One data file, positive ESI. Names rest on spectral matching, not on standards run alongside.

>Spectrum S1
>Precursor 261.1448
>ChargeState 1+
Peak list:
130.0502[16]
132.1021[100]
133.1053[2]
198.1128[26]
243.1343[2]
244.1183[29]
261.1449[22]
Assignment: Ion formula C11H21N2O5+; adduct and structure open. Class: Carboxylic acids and derivatives. Retention time: 1.1 min.
Assigned peaks: 130.0502 C5H8NO3+; 132.1021 C6H14NO2+; 198.1128 C10H16NO3+ (CH5NO2 lost); 244.1183 C11H18NO5+ (NH3 lost); 261.1449 C11H21N2O5+ (precursor)

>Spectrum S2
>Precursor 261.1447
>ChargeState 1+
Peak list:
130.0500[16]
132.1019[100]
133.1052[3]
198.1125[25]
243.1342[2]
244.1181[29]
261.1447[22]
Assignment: Ion formula C11H21N2O5+; adduct and structure open. Class: Carboxylic acids and derivatives. Retention time: 1.2 min.
Assigned peaks: 130.0500 C5H8NO3+; 132.1019 C6H14NO2+; 198.1125 C10H16NO3+ (CH5NO2 lost); 244.1181 C11H18NO5+ (NH3 lost); 261.1447 C11H21N2O5+ (precursor)

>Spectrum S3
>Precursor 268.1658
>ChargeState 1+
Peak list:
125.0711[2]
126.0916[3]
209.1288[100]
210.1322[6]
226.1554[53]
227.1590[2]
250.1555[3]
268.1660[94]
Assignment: Ion C13H22N3O3+, likely [M+H]+ of C13H21N3O3; structure open. Class: Carboxylic acids and derivatives. Retention time: 1.2 min.
Chance of each structure for C13H21N3O3 [M+H]+: CC(=O)NCCCCC1NC(=O)C2CCCN2C1=O (in silico), p=0.21; something else, p=0.79
Assigned peaks: 209.1288 C11H17N2O2+ (C2H5NO lost); 226.1554 C11H20N3O2+ (C2H2O lost); 268.1660 C13H22N3O3+ (precursor)

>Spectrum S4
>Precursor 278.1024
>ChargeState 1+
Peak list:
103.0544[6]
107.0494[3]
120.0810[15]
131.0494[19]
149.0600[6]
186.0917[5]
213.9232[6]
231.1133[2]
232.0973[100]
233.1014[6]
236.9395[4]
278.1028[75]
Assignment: Ion formula C14H16NO5+; adduct and structure open. Class: Carboxylic acids and derivatives. Retention time: 1.5 min.
Assigned peaks: 103.0544 C8H7+; 120.0810 C8H10N+; 131.0494 C9H7O+; 149.0600 C9H9O2+; 186.0917 C12H12NO+ (C2H4O4 lost); 232.0973 C13H14NO3+ (CH2O2 lost); 278.1028 C14H16NO5+ (precursor)

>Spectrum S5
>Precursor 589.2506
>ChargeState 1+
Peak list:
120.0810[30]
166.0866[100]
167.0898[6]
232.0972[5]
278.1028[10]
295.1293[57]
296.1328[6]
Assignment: Ion formula C28H37N4O10+; adduct and structure open. Class: Carboxylic acids and derivatives. Retention time: 1.6 min.
Assigned peaks: 120.0810 C8H10N+; 166.0866 C9H12NO2+; 232.0972 C13H14NO3+; 278.1028 C14H16NO5+; 295.1293 C14H19N2O5+

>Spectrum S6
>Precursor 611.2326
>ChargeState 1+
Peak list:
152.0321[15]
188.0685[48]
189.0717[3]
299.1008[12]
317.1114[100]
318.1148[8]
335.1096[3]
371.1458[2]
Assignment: Ion formula C28H36N4NaO10+; adduct and structure open. Retention time: 1.6 min.
Assigned peaks: 152.0321 C5H7NNaO3+; 188.0685 C9H11NNaO2+; 299.1008 C14H16N2NaO4+; 317.1114 C14H18N2NaO5+

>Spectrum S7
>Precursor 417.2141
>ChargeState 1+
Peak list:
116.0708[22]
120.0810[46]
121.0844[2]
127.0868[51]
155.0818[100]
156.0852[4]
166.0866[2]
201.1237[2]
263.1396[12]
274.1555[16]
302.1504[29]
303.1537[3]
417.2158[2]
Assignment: Ion C21H29N4O5+, likely [M+H]+ of C21H28N4O5; structure open. Class: Polypeptides. Retention time: 2.6 min.
Chance of each structure for C21H28N4O5 [M+H]+: NCC(=O)N1CCCC1C(=O)NC(Cc1ccccc1)C(=O)N1CCCC1C(=O)O (in silico), p=0.16; something else, p=0.84
Assigned peaks: 116.0708 C5H10NO2+; 120.0810 C8H10N+; 127.0868 C6H11N2O+; 155.0818 C7H11N2O2+; 263.1396 C14H19N2O3+; 274.1555 C15H20N3O2+; 302.1504 C16H20N3O3+; 417.2158 C21H29N4O5+ (precursor)

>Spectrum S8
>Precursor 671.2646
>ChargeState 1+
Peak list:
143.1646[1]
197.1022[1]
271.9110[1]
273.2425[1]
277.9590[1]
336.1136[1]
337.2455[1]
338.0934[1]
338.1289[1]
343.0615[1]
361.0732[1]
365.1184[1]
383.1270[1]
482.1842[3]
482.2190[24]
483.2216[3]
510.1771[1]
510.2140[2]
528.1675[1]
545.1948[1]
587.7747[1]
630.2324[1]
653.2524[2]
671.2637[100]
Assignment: Best formula C34H39FN2O11 as [M+H]+; not identified further. Retention time: 3.6 min.
Assigned peaks: 653.2524 C34H38FN2O10+ (H2O lost); 671.2637 C34H40FN2O11+ (precursor)

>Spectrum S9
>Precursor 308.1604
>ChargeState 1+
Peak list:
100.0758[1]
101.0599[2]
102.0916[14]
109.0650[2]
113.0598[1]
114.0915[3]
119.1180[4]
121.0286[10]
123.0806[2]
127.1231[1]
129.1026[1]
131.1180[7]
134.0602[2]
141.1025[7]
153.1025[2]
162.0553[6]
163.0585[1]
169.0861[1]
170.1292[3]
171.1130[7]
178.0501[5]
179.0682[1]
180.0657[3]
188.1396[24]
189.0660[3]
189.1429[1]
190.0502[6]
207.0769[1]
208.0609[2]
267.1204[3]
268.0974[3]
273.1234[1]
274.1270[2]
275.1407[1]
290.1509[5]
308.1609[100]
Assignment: Ion formula probably C15H22N3O4+. Retention time: 4.4 min.
Assigned peaks: 101.0599 C5H9O2+; 102.0916 C5H12NO+; 109.0650 C7H9O+; 113.0598 C6H9O2+; 114.0915 C6H12NO+; 119.1180 C5H15N2O+; 121.0286 C7H5O2+; 123.0806 C8H11O+; 127.1231 C7H15N2+; 129.1026 C6H13N2O+; 131.1180 C6H15N2O+; 134.0602 C8H8NO+; 141.1025 C7H13N2O+; 153.1025 C8H13N2O+; 162.0553 C9H8NO2+; 169.0861 C9H13O3+; 170.1292 C8H16N3O+; 171.1130 C8H15N2O2+; 178.0501 C9H8NO3+; 180.0657 C9H10NO3+; 188.1396 C8H18N3O2+; 189.0660 C10H9N2O2+; 190.0502 C10H8NO3+; 207.0769 C10H11N2O3+; 208.0609 C10H10NO4+; 267.1204 C12H17N3O4+•; 273.1234 C15H17N2O3+ (H2O + NH3 lost); 290.1509 C15H20N3O3+ (H2O lost); 308.1609 C15H22N3O4+ (precursor)

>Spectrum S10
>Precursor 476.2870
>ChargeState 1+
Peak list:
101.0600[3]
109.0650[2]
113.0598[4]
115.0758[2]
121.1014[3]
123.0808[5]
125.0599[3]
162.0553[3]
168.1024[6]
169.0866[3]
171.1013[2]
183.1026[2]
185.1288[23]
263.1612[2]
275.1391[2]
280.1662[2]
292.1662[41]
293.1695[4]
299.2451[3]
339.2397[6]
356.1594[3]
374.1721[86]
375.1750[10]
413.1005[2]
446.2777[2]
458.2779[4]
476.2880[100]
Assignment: Ion C24H38N5O5+, likely [M+H]+ of C24H37N5O5; structure open. Retention time: 4.5 min.
Chance of each structure for C24H37N5O5 [M+H]+: NCCCCCNC(=O)CCC(=O)NCCCCCNC(=O)C1COC(c2ccccc2O)=N1 (in silico), p=0.13; something else, p=0.87
Assigned peaks: 113.0598 C6H9O2+; 123.0808 C8H11O+; 168.1024 C9H14NO2+; 185.1288 C9H17N2O2+; 292.1662 C15H22N3O3+; 339.2397 C17H31N4O3+; 374.1721 C19H24N3O5+; 458.2779 C24H36N5O4+ (H2O lost); 476.2880 C24H38N5O5+ (precursor)

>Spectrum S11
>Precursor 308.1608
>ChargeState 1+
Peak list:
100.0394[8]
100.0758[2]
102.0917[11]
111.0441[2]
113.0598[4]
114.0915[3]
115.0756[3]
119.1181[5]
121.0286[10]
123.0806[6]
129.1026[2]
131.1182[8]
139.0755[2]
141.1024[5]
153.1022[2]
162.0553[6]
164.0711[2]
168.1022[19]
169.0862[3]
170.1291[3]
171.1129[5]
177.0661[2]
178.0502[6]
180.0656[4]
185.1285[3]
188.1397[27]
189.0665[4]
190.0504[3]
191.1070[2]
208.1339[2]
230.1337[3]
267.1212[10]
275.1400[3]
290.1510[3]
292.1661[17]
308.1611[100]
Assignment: Ion formula probably C15H22N3O4+. Retention time: 4.6 min.
Assigned peaks: 100.0394 C4H6NO2+; 100.0758 C5H10NO+; 102.0917 C5H12NO+; 111.0441 C6H7O2+; 113.0598 C6H9O2+; 114.0915 C6H12NO+; 115.0756 C6H11O2+; 119.1181 C5H15N2O+; 121.0286 C7H5O2+; 123.0806 C8H11O+; 129.1026 C6H13N2O+; 131.1182 C6H15N2O+; 139.0755 C8H11O2+; 141.1024 C7H13N2O+; 153.1022 C8H13N2O+; 162.0553 C9H8NO2+; 164.0711 C9H10NO2+; 168.1022 C9H14NO2+; 169.0862 C9H13O3+; 170.1291 C8H16N3O+; 171.1129 C8H15N2O2+; 177.0661 C9H9N2O2+; 178.0502 C9H8NO3+; 180.0656 C9H10NO3+; 185.1285 C9H17N2O2+; 188.1397 C8H18N3O2+; 189.0665 C10H9N2O2+; 190.0504 C10H8NO3+; 191.1070 C12H15O2+; 208.1339 C12H18NO2+; 267.1212 C12H17N3O4+•; 290.1510 C15H20N3O3+ (H2O lost); 308.1611 C15H22N3O4+ (precursor)

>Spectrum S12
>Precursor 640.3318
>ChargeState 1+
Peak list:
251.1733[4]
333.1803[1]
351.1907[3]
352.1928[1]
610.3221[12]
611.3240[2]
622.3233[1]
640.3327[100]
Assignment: Ion C31H47N5NaO8+, likely [M+Na]+ of C31H47N5O8; structure open. Retention time: 4.8 min.
Assigned peaks: 251.1733 C12H24N2NaO2+; 610.3221 C30H45N5NaO7+ (CH2O lost); 622.3233 C31H45N5NaO7+ (H2O lost); 640.3327 C31H47N5NaO8+ (precursor)

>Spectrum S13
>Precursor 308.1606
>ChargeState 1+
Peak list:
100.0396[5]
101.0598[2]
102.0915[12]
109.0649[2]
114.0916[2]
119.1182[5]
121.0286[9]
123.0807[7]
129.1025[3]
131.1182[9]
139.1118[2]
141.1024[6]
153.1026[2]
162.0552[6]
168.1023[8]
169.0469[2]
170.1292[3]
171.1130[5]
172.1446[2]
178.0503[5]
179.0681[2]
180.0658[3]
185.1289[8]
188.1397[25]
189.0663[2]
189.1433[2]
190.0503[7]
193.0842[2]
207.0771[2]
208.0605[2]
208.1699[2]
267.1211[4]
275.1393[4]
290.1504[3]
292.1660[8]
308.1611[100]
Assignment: Ion formula probably C15H22N3O4+. Retention time: 4.9 min.
Assigned peaks: 100.0396 C4H6NO2+; 101.0598 C5H9O2+; 102.0915 C5H12NO+; 109.0649 C7H9O+; 114.0916 C6H12NO+; 119.1182 C5H15N2O+; 121.0286 C7H5O2+; 123.0807 C8H11O+; 129.1025 C6H13N2O+; 131.1182 C6H15N2O+; 139.1118 C9H15O+; 141.1024 C7H13N2O+; 153.1026 C8H13N2O+; 162.0552 C9H8NO2+; 168.1023 C9H14NO2+; 170.1292 C8H16N3O+; 171.1130 C8H15N2O2+; 172.1446 C8H18N3O+; 178.0503 C9H8NO3+; 180.0658 C9H10NO3+; 185.1289 C9H17N2O2+; 188.1397 C8H18N3O2+; 189.0663 C10H9N2O2+; 190.0503 C10H8NO3+; 207.0771 C10H11N2O3+; 208.0605 C10H10NO4+; 208.1699 C13H22NO+ (C2N2O3 lost); 267.1211 C12H17N3O4+•; 290.1504 C15H20N3O3+ (H2O lost); 308.1611 C15H22N3O4+ (precursor)

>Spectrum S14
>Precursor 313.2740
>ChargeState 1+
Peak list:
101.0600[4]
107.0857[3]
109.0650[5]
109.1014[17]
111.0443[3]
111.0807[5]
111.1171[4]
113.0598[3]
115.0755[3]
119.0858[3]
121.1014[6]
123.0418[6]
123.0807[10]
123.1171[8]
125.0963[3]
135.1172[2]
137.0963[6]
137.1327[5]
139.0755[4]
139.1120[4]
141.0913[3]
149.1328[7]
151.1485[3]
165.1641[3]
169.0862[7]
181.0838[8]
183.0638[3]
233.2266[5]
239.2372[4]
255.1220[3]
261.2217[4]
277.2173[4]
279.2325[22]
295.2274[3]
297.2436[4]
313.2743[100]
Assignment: Ion formula C19H37O3+; adduct and structure open. Retention time: 7.2 min.
Assigned peaks: 101.0600 C5H9O2+; 107.0857 C8H11+; 109.0650 C7H9O+; 109.1014 C8H13+; 111.0443 C6H7O2+; 111.0807 C7H11O+; 111.1171 C8H15+; 113.0598 C6H9O2+; 115.0755 C6H11O2+; 119.0858 C9H11+; 121.1014 C9H13+; 123.0807 C8H11O+; 123.1171 C9H15+; 125.0963 C8H13O+; 135.1172 C10H15+; 137.0963 C9H13O+; 137.1327 C10H17+; 139.0755 C8H11O2+; 139.1120 C9H15O+; 141.0913 C8H13O2+; 149.1328 C11H17+; 151.1485 C11H19+; 165.1641 C12H21+; 233.2266 C17H29+ (C2H8O3 lost); 239.2372 C16H31O+ (C3H6O2 lost); 261.2217 C18H29O+ (CH8O2 lost); 279.2325 C18H31O2+ (CH6O lost); 297.2436 C18H33O3+ (CH4 lost); 313.2743 C19H37O3+ (precursor)

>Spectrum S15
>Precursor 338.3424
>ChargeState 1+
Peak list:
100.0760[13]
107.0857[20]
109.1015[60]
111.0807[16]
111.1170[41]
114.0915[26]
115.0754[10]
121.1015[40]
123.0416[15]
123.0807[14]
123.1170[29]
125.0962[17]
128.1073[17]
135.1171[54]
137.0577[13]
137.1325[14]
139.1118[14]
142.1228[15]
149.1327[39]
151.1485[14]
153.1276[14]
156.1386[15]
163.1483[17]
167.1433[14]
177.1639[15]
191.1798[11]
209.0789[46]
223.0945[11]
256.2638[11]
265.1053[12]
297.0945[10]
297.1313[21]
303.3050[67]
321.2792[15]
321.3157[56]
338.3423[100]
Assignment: [M+H]+ of C22H43NO. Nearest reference: FA 22:1 amide; the fit is partial. Compound class: fatty acid amide. Retention time: 8.2 min.
Assigned peaks: 100.0760 C5H10NO+; 107.0857 C8H11+; 109.1015 C8H13+; 111.1170 C8H15+; 114.0915 C6H12NO+; 121.1015 C9H13+; 123.1170 C9H15+; 125.0962 C8H13O+; 128.1073 C7H14NO+; 135.1171 C10H15+; 137.1325 C10H17+; 139.1118 C9H15O+; 142.1228 C8H16NO+; 149.1327 C11H17+; 153.1276 C10H17O+; 156.1386 C9H18NO+; 163.1483 C12H19+; 167.1433 C11H19O+; 177.1639 C13H21+; 303.3050 C22H39+ (H2O + NH3 lost); 321.3157 C22H41O+ (NH3 lost); 338.3423 C22H44NO+ (precursor)

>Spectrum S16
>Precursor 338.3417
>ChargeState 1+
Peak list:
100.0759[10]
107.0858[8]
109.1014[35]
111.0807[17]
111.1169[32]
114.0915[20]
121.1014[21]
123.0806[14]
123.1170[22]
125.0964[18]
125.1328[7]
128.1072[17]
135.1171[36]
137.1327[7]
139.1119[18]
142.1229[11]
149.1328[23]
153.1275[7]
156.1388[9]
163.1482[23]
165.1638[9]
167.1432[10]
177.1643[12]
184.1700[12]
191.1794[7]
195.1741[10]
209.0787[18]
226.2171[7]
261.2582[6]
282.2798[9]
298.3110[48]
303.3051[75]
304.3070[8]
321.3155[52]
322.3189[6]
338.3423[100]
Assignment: [M+H]+ of C22H43NO. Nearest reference: FA 22:1 amide; the fit is partial. Retention time: 8.5 min.
Assigned peaks: 109.1014 C8H13+; 111.1169 C8H15+; 114.0915 C6H12NO+; 121.1014 C9H13+; 123.1170 C9H15+; 125.1328 C9H17+; 128.1072 C7H14NO+; 135.1171 C10H15+; 137.1327 C10H17+; 139.1119 C9H15O+; 142.1229 C8H16NO+; 149.1328 C11H17+; 153.1275 C10H17O+; 156.1388 C9H18NO+; 163.1482 C12H19+; 165.1638 C12H21+; 167.1432 C11H19O+; 177.1643 C13H21+; 184.1700 C11H22NO+; 195.1741 C13H23O+; 226.2171 C14H28NO+; 282.2798 C18H36NO+ (C4H8 lost); 303.3051 C22H39+ (H2O + NH3 lost); 321.3155 C22H41O+ (NH3 lost); 338.3423 C22H44NO+ (precursor)

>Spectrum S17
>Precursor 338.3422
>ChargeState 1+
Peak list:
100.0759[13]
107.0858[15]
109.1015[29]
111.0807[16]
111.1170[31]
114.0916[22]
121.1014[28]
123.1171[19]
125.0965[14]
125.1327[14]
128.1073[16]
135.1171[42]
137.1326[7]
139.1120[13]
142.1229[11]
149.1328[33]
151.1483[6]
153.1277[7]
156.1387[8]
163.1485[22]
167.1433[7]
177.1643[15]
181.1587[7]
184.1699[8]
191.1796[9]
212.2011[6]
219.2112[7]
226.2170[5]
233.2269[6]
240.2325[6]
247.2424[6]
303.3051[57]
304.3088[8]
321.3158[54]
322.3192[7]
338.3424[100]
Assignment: FA 22:1 amide, C22H43NO, [M+H]+ (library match). (fatty acid amide). Retention time: 8.8 min.
Assigned peaks: 109.1015 C8H13+; 111.1170 C8H15+; 114.0916 C6H12NO+; 121.1014 C9H13+; 123.1171 C9H15+; 125.1327 C9H17+; 128.1073 C7H14NO+; 135.1171 C10H15+; 137.1326 C10H17+; 139.1120 C9H15O+; 142.1229 C8H16NO+; 149.1328 C11H17+; 151.1483 C11H19+; 153.1277 C10H17O+; 156.1387 C9H18NO+; 163.1485 C12H19+; 167.1433 C11H19O+; 177.1643 C13H21+; 181.1587 C12H21O+; 184.1699 C11H22NO+; 212.2011 C13H26NO+; 226.2170 C14H28NO+; 240.2325 C15H30NO+ (C7H14 lost); 303.3051 C22H39+ (H2O + NH3 lost); 321.3158 C22H41O+ (NH3 lost); 338.3424 C22H44NO+ (precursor)

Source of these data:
Organism: Streptomyces sp.
Instrument: Q Exactive
Sample metadata: method: C18 reversed phase, positive mode DDA, Q Exactive; material: culture extract; time: 14 days; medium: ISP-2 agar; extract: methanol
Dataset: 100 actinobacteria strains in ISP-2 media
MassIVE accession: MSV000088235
